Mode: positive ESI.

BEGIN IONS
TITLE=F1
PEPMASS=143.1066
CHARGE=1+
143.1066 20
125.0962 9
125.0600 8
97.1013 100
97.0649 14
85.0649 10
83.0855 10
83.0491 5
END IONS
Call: Main product ions: 97.1013 C7H13+, 97.0649 C6H9O+, 83.0855 C6H11+. C8H15O2+; most likely C8H14O2 as [M+H]+. No structure assigned. Estimated probability 1.00.
Chance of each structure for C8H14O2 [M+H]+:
  Allyl isovalerate, C=CCOC(=O)CC(C)C, p=47%
  Allyl valerate, C=CCOC(=O)CCCC, p=6%
  hex-2-enyl acetate, CCCC=CCOC(C)=O, p=5%
  not listed, p=42%

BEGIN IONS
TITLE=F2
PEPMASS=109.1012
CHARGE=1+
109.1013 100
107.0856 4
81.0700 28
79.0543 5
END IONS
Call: Composition C8H13+; not identified further. Estimated probability 1.00.

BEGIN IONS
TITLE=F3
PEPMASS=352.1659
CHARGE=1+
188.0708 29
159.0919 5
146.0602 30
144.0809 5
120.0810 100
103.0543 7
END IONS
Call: Diagnostic: 159.0919 tryptophan immonium, 120.0810 phenylalanine immonium. [M+H]+ of C20H21N3O3. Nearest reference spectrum H-phe-trp-oh, NC(Cc1ccccc1)C(=O)NC(Cc1c[nH]c2ccccc12)C(=O)O; the fit is partial, so an isomer is as likely. Compound class: Organic acids and derivatives > Carboxylic acids and derivatives.

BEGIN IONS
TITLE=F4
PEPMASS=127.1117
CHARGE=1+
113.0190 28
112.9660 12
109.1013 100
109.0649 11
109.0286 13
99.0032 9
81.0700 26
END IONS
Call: Composition C8H15O+; not identified further. Another ion of the same compound would help confirm this. Estimated probability 0.97.

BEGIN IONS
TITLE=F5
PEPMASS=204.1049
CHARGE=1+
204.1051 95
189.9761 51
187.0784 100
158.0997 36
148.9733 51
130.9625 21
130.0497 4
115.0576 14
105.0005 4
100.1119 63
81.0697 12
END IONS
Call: C9H18NO2S+; most likely C9H17NO2S as [M+H]+. No structure assigned. Likely class: Carboxylic acids and derivatives. Estimated probability 0.95.
Chance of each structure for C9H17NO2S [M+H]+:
  2-pentyl-1,3-thiazolidine-4-carboxylic acid, CCCCCC1NC(C(=O)O)CS1, p=25%
  2-pentan-2-yl-1,3-thiazolidine-4-carboxylic acid, CCCC(C)C1NC(C(=O)O)CS1, p=10%
  CC(C)CCC1NC(C(=O)O)CS1 (in silico), p=6%
  not listed, p=59%

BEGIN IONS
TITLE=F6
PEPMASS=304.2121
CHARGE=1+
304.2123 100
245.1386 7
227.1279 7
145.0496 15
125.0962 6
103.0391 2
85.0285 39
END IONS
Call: Composition C15H30NO5+; not identified further. Likely class: Fatty Acyls. Estimated probability 1.00.

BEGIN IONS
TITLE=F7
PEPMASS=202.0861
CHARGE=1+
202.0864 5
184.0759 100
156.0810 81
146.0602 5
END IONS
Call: Ion C12H12NO2+; neutral C12H11NO2, RDBE 8; structure open.

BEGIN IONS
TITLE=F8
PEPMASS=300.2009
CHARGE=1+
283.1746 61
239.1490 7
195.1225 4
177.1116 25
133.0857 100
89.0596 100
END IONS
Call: Hexaethylene glycol, OCCOCCOCCOCCOCCOCCO; C12H26O7, [M+NH4]+. No standard was run. Likely class: Organooxygen compounds. Estimated probability 0.94.
Chance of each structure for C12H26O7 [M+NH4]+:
  Hexaethylene glycol, OCCOCCOCCOCCOCCOCCO, p=94%
  not listed, p=6%
